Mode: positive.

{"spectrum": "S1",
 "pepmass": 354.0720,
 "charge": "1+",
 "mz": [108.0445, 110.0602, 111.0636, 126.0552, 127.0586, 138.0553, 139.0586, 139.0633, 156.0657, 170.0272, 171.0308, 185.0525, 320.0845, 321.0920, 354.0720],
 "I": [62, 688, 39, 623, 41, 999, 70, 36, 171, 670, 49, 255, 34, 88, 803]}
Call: Level 3: C15H13F2N3O3S | [M+H]+ | 4'-O-Demethyl pantoprazole sulfide or isomer | COc1c(CSc2nc3ccc(OC(F)F)cc3[nH]2)[nH]ccc1=O. Eluted at 194 s.
Peaks:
- m/z 108.0445 C6H6NO+
- m/z 110.0602 C6H8NO+
- m/z 126.0552 C6H8NO2+
- m/z 170.0272 C7H8NO2S+
- m/z 185.0525 C8H7F2N2O+
- m/z 320.0845 C15H12F2N3O3+ (loss of H2S)
- m/z 354.0720 C15H14F2N3O3S+ (precursor)

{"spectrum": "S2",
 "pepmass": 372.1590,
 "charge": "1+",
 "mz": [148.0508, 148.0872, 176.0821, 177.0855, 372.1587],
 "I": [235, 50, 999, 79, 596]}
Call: Best structure, with high confidence: Trazodone, O=c1n(CCCN2CCN(c3cccc(Cl)c3)CC2)nc2ccccn12 (C19H22ClN5O, [M+H]+). Class: Diazinanes. Estimated probability 1.00. Eluted at 189 s.
Candidates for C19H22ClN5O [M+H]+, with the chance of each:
- 100% Trazodone, O=c1n(CCCN2CCN(c3cccc(Cl)c3)CC2)nc2ccccn12
- 0% something else
Peaks:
- m/z 148.0508 C7H6N3O+ (*Cn1nc2ccccn2c1=O)
- m/z 148.0872 C8H10N3+
- m/z 176.0821 C9H10N3O+ (*CCCn1nc2ccccn2c1=O)
- m/z 372.1587 C19H23ClN5O+ (precursor)

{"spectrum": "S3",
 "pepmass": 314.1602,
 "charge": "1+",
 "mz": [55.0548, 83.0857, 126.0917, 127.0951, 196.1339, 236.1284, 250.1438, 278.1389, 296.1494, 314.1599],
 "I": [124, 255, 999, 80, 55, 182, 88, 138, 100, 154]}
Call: The ion is C15H24NO6+. Class: Carboxylic acids and derivatives. Estimated probability 0.97. Eluted at 186 s.
Peaks:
- m/z 55.0548 C4H7+
- m/z 83.0857 C6H11+
- m/z 126.0917 C7H12NO+
- m/z 196.1339 C11H18NO2+
- m/z 236.1284 C13H18NO3+ (loss of C2H6O3)
- m/z 250.1438 C14H20NO3+ (loss of CH2O2 + H2O)
- m/z 278.1389 C15H20NO4+ (loss of 2 H2O)
- m/z 296.1494 C15H22NO5+ (loss of H2O)
- m/z 314.1599 C15H24NO6+ (precursor)

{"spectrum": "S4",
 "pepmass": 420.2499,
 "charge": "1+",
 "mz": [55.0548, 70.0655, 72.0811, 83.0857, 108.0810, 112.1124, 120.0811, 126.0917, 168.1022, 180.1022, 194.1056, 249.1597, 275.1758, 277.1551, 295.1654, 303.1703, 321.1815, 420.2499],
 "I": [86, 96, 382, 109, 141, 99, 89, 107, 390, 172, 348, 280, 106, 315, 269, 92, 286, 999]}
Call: The ion is C22H34N3O5+. Estimated probability 0.98. Eluted at 186 s.
Peaks:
- m/z 55.0548 C4H7+
- m/z 70.0655 C4H8N+
- m/z 72.0811 C4H10N+
- m/z 83.0857 C6H11+
- m/z 108.0810 C7H10N+
- m/z 112.1124 C7H14N+
- m/z 120.0811 C8H10N+
- m/z 126.0917 C7H12NO+
- m/z 168.1022 C9H14NO2+
- m/z 180.1022 C10H14NO2+
- m/z 194.1056 C10H14N2O2+•
- m/z 249.1597 C14H21N2O2+
- m/z 275.1758 C16H23N2O2+
- m/z 277.1551 C15H21N2O3+
- m/z 295.1654 C15H23N2O4+
- m/z 303.1703 C17H23N2O3+
- m/z 321.1815 C17H25N2O4+ (loss of C5H9NO)
- m/z 420.2499 C22H34N3O5+ (precursor)

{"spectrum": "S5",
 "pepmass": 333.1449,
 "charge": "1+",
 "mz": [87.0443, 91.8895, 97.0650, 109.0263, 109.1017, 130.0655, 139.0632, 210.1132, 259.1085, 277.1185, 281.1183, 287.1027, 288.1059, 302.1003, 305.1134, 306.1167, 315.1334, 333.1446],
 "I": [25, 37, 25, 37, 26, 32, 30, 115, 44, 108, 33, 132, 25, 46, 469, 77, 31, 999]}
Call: Best ion formula, uncertain: C17H21N2O5+. Estimated probability 0.61. Eluted at 186 s.
Candidates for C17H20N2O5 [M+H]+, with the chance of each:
- 21% CCOC(=O)c1cnc2ccc(C(=O)OC)cc2c1NCC(C)O
- 21% CCOC(=O)c1cnc2ccc(C(=O)OC)cc2c1NCCCO
- 4% CCOC(=O)C(CC)c1cc2n(c(=O)c1C#N)CCC21OCCO1
- 54% something else
Peaks:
- m/z 87.0443 C4H7O2+
- m/z 97.0650 C6H9O+
- m/z 109.1017 C8H13+
- m/z 130.0655 C9H8N+
- m/z 210.1132 C11H16NO3+
- m/z 259.1085 C14H15N2O3+ (loss of C3H6O2)
- m/z 277.1185 C14H17N2O4+ (loss of C3H4O)
- m/z 287.1027 C15H15N2O4+ (loss of C2H6O)
- m/z 305.1134 C15H17N2O5+ (loss of C2H4)
- m/z 333.1446 C17H21N2O5+ (precursor)
